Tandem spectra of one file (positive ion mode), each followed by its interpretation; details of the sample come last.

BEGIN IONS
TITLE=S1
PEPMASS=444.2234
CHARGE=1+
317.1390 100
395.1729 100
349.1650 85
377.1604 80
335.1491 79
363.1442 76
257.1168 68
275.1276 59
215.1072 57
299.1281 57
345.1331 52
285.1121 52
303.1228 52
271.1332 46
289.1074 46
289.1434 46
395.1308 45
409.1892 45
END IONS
Ion C21H34NO9+, likely [M+NH4]+ of C21H30O9; structure open. Estimated probability 0.98. Elutes at 499 s.
Peak assignments: 377.1604 C20H25O7+; 363.1442 C19H23O7+; 349.1650 C19H25O6+; 345.1331 C19H21O6+; 335.1491 C18H23O6+; 317.1390 C18H21O5+; 299.1281 C18H19O4+; 215.1072 C14H15O2+

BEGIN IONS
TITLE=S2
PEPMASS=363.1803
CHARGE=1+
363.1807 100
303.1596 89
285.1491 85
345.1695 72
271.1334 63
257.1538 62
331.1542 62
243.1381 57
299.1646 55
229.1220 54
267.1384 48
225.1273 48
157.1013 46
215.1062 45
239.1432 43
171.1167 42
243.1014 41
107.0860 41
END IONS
Ion formula C20H27O6+; adduct and structure open. Estimated probability 1.00. Elutes at 500 s.
Peak assignments: 363.1807 C20H27O6+ precursor; 345.1695 C20H25O5+; 331.1542 C19H23O5+; 303.1596 C18H23O4+; 299.1646 C19H23O3+; 285.1491 C18H21O3+; 271.1334 C17H19O3+; 267.1384 C18H19O2+; 257.1538 C17H21O2+; 243.1381 C16H19O2+; 243.1014 C15H15O3+; 239.1432 C17H19O+; 229.1220 C15H17O2+; 225.1273 C16H17O+; 215.1062 C14H15O2+; 171.1167 C13H15+; 157.1013 C12H13+; 107.0860 C8H11+

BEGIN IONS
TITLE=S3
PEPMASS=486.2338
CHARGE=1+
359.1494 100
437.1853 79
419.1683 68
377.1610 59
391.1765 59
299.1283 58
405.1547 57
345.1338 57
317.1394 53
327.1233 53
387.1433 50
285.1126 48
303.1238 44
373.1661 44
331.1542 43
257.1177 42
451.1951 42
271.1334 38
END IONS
Ion C23H36NO10+, likely [M+NH4]+ of C23H32O10; structure open. Estimated probability 0.95. Elutes at 500 s.
Peak assignments: 405.1547 C21H25O8+; 391.1765 C21H27O7+; 377.1610 C20H25O7+; 373.1661 C21H25O6+; 359.1494 C20H23O6+; 257.1177 C16H17O3+

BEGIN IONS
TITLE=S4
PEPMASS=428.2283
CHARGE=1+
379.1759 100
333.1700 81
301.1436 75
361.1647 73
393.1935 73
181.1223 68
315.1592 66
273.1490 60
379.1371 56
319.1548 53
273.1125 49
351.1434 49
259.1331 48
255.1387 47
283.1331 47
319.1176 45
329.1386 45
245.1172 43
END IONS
Ion C21H34NO8+, likely [M+NH4]+ of C21H30O8; structure open. Estimated probability 0.97. Elutes at 500 s.
Peak assignments: 379.1759 C20H27O7+; 361.1647 C20H25O6+; 333.1700 C19H25O5+; 329.1386 C19H21O5+; 319.1548 C18H23O5+; 315.1592 C19H23O4+; 301.1436 C18H21O4+; 283.1331 C18H19O3+; 181.1223 C11H17O2+

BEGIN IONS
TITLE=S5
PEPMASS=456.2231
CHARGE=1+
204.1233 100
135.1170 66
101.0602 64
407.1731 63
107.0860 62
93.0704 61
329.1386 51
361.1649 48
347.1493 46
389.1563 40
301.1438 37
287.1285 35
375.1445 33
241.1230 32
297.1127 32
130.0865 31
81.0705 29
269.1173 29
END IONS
Ion formula C22H34NO9+; adduct and structure open. Estimated probability 0.98. Elutes at 501 s.
Peak assignments: 375.1445 C20H23O7+; 361.1649 C20H25O6+; 347.1493 C19H23O6+; 329.1386 C19H21O5+; 241.1230 C16H17O2+; 204.1233 C9H18NO4+; 135.1170 C10H15+; 107.0860 C8H11+; 101.0602 C5H9O2+; 93.0704 C7H9+; 81.0705 C6H9+

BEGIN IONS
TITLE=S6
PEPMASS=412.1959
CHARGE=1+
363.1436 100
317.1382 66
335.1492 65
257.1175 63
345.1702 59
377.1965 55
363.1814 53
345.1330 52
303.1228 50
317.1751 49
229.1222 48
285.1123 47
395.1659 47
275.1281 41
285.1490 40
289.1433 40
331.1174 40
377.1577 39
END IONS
Ion formula C20H30NO8+; adduct and structure open. Estimated probability 1.00. Elutes at 501 s.
Peak assignments: 363.1436 C19H23O7+; 345.1330 C19H21O6+; 335.1492 C18H23O6+; 331.1174 C18H19O6+; 317.1751 C19H25O4+; 317.1382 C18H21O5+; 303.1228 C17H19O5+; 289.1433 C17H21O4+; 285.1490 C18H21O3+; 285.1123 C17H17O4+; 275.1281 C16H19O4+; 229.1222 C15H17O2+

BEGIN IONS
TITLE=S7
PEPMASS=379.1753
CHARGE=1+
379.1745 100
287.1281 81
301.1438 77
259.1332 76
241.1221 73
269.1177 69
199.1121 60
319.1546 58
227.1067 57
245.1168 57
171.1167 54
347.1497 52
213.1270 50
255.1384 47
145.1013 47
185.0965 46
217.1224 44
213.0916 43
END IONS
Ion formula C20H27O7+; adduct and structure open. Estimated probability 1.00. Elutes at 503 s.
Peak assignments: 379.1745 C20H27O7+ precursor; 347.1497 C19H23O6+; 319.1546 C18H23O5+; 301.1438 C18H21O4+; 287.1281 C17H19O4+; 269.1177 C17H17O3+; 259.1332 C16H19O3+; 255.1384 C17H19O2+; 241.1221 C16H17O2+; 227.1067 C15H15O2+; 217.1224 C14H17O2+; 213.1270 C15H17O+; 213.0916 C14H13O2+; 199.1121 C14H15O+; 185.0965 C13H13O+; 171.1167 C13H15+

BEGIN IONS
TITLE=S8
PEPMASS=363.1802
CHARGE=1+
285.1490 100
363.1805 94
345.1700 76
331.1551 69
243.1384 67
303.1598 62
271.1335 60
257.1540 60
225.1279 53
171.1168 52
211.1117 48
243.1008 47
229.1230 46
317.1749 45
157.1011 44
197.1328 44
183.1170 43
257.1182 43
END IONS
Ion formula C20H27O6+; adduct and structure open. Estimated probability 1.00. Elutes at 506 s.
Peak assignments: 363.1805 C20H27O6+ precursor; 345.1700 C20H25O5+; 331.1551 C19H23O5+; 317.1749 C19H25O4+; 303.1598 C18H23O4+; 285.1490 C18H21O3+; 271.1335 C17H19O3+; 257.1540 C17H21O2+; 257.1182 C16H17O3+; 243.1384 C16H19O2+; 229.1230 C15H17O2+; 225.1279 C16H17O+; 211.1117 C15H15O+; 197.1328 C15H17+; 183.1170 C14H15+; 171.1168 C13H15+; 157.1011 C12H13+

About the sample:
Source given for the study: environmental samples
Mass spectrometer: Q Exactive
Preparation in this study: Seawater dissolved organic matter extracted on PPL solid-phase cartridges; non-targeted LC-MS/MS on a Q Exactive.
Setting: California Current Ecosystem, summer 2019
Extract: PPL solid-phase extraction
Material: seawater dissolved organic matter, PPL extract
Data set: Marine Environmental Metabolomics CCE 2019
